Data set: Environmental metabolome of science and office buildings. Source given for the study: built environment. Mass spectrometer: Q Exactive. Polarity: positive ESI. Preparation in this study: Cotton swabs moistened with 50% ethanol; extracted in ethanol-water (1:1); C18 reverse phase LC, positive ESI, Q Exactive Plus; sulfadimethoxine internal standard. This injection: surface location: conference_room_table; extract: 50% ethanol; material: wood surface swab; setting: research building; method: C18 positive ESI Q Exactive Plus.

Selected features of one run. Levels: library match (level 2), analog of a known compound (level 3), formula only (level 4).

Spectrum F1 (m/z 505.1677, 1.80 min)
137.060  12 "C8H9O2+"; 140.068  1
203.052  100 "C6H12NaO6+"; 204.056  2
294.086  3; 295.094  1 "C16H16NaO4+"
325.104  17 "C17H18NaO5+"; 326.106  1
505.168  65 "C23H30NaO11+ precursor"
What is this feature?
C23H30O11, seen as [M+Na]+. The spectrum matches Hovetrichoside A, COc1cc(C(CO)C(OC2OC(CO)C(O)C(O)C2O)c2ccc(O)c(OC)c2)ccc1O (MSI level 2). Stereochemistry is not determined. (Phenylpropanoids and polyketides > Stilbenes)

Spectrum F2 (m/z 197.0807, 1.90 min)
55.018  3; 71.049  3
72.937  3; 73.028  41 "C3H5O2+"
81.070  4 "C6H9+"; 83.049  3
93.070  4 "C7H9+"; 95.049  6 "C6H7O+"
95.086  4 "C7H11+"; 97.065  3
99.044  4 "C5H7O2+ loss of C5H6O2"; 109.065  6 "C7H9O+ loss of C3H4O3"
109.101  3; 113.964  17
119.085  3; 123.080  3
125.060  42 "C7H9O2+ loss of C3H4O2"; 126.955  3
131.974  15; 133.101  4
137.060  10 "C8H9O2+ loss of C2H4O2"; 137.096  7
144.966  3; 151.039  100 "C8H7O3+ loss of C2H6O"
151.075  10 "C9H11O2+ loss of CH2O2"; 151.111  4
152.042  4; 155.974  3
161.096  4; 165.054  3
174.985  43; 179.070  52 "C10H11O3+ loss of H2O"
179.106  10; 180.074  3
182.057  4; 197.080  33 "C10H13O4+ precursor"
Annotation?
Likely formula C10H12O4 ([M+H]+, ion C10H13O4+). Likely class: Organooxygen compounds. Confidence 0.99.
Structure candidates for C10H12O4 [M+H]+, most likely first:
beta-Hydroxypropiovanillone, COc1cc(C(=O)CCO)ccc1O (0.20)
not listed (0.80)

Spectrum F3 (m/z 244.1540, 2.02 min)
69.070  12 "C5H9+"; 71.049  12 "C4H7O+"
81.070  22 "C6H9+"; 83.049  9 "C5H7O+"
84.044  13; 85.065  16 "C5H9O+"
86.096  100; 93.070  12 "C7H9+"
95.049  17 "C6H7O+"; 95.085  22 "C7H11+"
97.065  14 "C6H9O+"; 99.044  20 "C5H7O2+"
101.060  22 "C5H9O2+"; 107.085  24 "C8H11+"
109.065  32 "C7H9O+"; 109.101  9 "C8H13+"
111.080  11 "C7H11O+"; 113.059  16 "C6H9O2+"
121.101  10 "C9H13+"; 123.080  16 "C8H11O+"
125.096  26 "C8H13O+"; 132.102  10
137.096  12 "C9H13O+"; 139.075  18 "C8H11O2+"
143.106  31 "C8H15O2+"; 149.096  23 "C10H13O+ loss of C2H9NO3"
153.091  10 "C9H13O2+ loss of C3H9NO2"; 167.106  22 "C10H15O2+ loss of C2H7NO2"
179.106  11 "C11H15O2+ loss of CH7NO2"; 189.127  10
191.107  11 "C12H15O2+ loss of 2 H2O + NH3"; 197.130  18
207.137  25; 209.117  24 "C12H17O3+ loss of H2O + NH3"
225.996  18; 226.180  12
Identity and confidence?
Ion formula C12H22NO4+; adduct and structure open. Confidence 0.97.

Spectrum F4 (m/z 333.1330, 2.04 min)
99.044  1; 105.033  2
123.044  1; 137.060  87 "C8H9O2+"
138.063  4; 149.023  5 "C8H5O3+"
149.060  24 "C9H9O2+"; 150.063  3
151.075  1; 153.054  1
161.059  2; 167.070  100 "C9H11O3+"
168.074  4; 173.128  1
181.086  1; 211.075  1
223.060  3; 243.101  1
255.100  1; 271.096  3
283.097  2; 288.099  9
297.097  2; 301.107  2
303.122  4; 305.069  2
315.123  2
Best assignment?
Ion formula C18H21O6+; adduct and structure open. Confidence 1.00.

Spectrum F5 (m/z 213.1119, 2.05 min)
71.049  2; 81.070  3
85.065  2; 88.076  6
93.070  3; 95.049  3
95.085  4; 97.065  2
99.044  7 "C5H7O2+"; 100.047  3
107.049  29 "C7H7O+"; 107.085  5 "C8H11+"
109.065  3; 111.080  3
121.101  2; 125.060  5 "C7H9O2+ loss of C4H8O2"
125.096  2; 131.930  5
135.080  19 "C9H11O+ loss of C2H6O3"; 149.060  3
149.096  5 "C10H13O+ loss of CH2O2 + H2O"; 149.940  21
153.091  8 "C9H13O2+ loss of C2H4O2"; 155.070  5 "C8H11O3+ loss of C3H6O"
163.039  4; 163.075  40 "C10H11O2+ loss of CH6O2"
164.078  3; 167.070  100 "C9H11O3+ loss of C2H6O"
167.106  4; 168.074  5
172.956  3; 177.091  6 "C11H13O2+ loss of 2 H2O"
195.065  3; 195.102  34 "C11H15O3+ loss of H2O"
196.105  2; 213.111  13 "C11H17O4+ precursor"
What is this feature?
Ion formula C11H17O4+; adduct and structure open. Likely class: Phenols. Confidence 1.00.

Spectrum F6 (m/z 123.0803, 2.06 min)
53.039  3 "C4H5+ loss of C4H6O"; 55.018  2
55.055  3 "C4H7+ loss of C4H4O"; 67.054  25 "C5H7+ loss of C3H4O"
68.050  1; 68.058  1
69.033  1; 79.018  5 "C5H3O+ loss of C3H8"
79.054  13 "C6H7+ loss of C2H4O"; 80.049  8
81.034  3 "C5H5O+ loss of C3H6"; 81.070  28 "C6H9+ loss of C2H2O"
82.073  2; 88.023  5
93.070  7 "C7H9+ loss of CH2O"; 94.065  1
95.049  61 "C6H7O+ loss of C2H4"; 95.085  47 "C7H11+ loss of CO"
96.044  13; 96.052  3
96.089  3; 105.034  2
105.070  6 "C8H9+ loss of H2O"; 112.039  3
123.080  100 "C8H11O+ precursor"
What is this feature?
Ion formula C8H11O+; adduct and structure open. Confidence 1.00.

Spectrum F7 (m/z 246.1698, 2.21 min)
69.070  5 "C5H9+"; 71.049  6 "C4H7O+"
81.070  9 "C6H9+"; 86.096  73
87.100  6; 93.070  12 "C7H9+"
95.049  48 "C6H7O+"; 95.086  13 "C7H11+"
99.044  94 "C5H7O2+"; 101.060  8 "C5H9O2+"
107.085  8 "C8H11+"; 109.065  33 "C7H9O+"
109.101  5 "C8H13+"; 111.080  9 "C7H11O+"
123.081  8 "C8H11O+"; 124.087  29
125.096  6 "C8H13O+"; 133.101  19 "C10H13+"
135.080  47 "C9H11O+"; 151.112  36 "C10H15O+ loss of C2H9NO3"
153.091  61 "C9H13O2+ loss of C3H11NO2"; 165.090  5 "C10H13O2+ loss of C2H11NO2"
167.107  10 "C10H15O2+ loss of C2H9NO2"; 169.122  51 "C10H17O2+ loss of C2H7NO2"
175.111  22 "C12H15O+ loss of H9NO3"; 176.972  6
183.101  5 "C10H15O3+ loss of C2H9NO"; 193.122  58 "C12H17O2+ loss of 2 H2O + NH3"
194.125  5; 204.927  20
209.117  11; 211.097  5
211.133  100 "C12H19O3+ loss of H2O + NH3"; 212.137  10
222.936  6; 229.143  11 "C12H21O4+ loss of NH3"
Identity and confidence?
Ion formula C12H24NO4+; adduct and structure open. Confidence 1.00.

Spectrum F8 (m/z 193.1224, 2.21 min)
58.065  4; 59.049  48 "C3H7O+"
71.049  5 "C4H7O+"; 87.044  6 "C4H7O2+"
91.054  6 "C7H7+"; 93.070  21 "C7H9+"
95.049  5 "C6H7O+ loss of C6H10O"; 95.085  4 "C7H11+ loss of C5H6O2"
99.044  6 "C5H7O2+ loss of C7H10"; 105.070  18 "C8H9+ loss of C4H8O2"
107.085  10 "C8H11+ loss of C4H6O2"; 107.960  4
109.065  6 "C7H9O+ loss of C5H8O"; 111.968  9
119.085  7 "C9H11+ loss of C3H6O2"; 123.080  7 "C8H11O+ loss of C4H6O"
129.979  7; 133.065  22 "C9H9O+ loss of C3H8O"
133.101  38 "C10H13+ loss of C2H4O2"; 135.044  13 "C8H7O2+ loss of C4H10"
135.080  100 "C9H11O+ loss of C3H6O"; 136.084  4
137.060  4; 141.979  5
147.080  8 "C10H11O+ loss of C2H6O"; 147.117  7 "C11H15+ loss of CH2O2"
151.076  6 "C9H11O2+ loss of C3H6"; 151.111  11 "C10H15O+ loss of C2H2O"
153.055  6; 161.060  32
169.973  13; 170.973  9
175.075  7; 175.112  22 "C12H15O+ loss of H2O"
179.034  40; 193.122  30 "C12H17O2+ precursor"
Identity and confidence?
Ion formula C12H17O2+; adduct and structure open. Confidence 0.99.
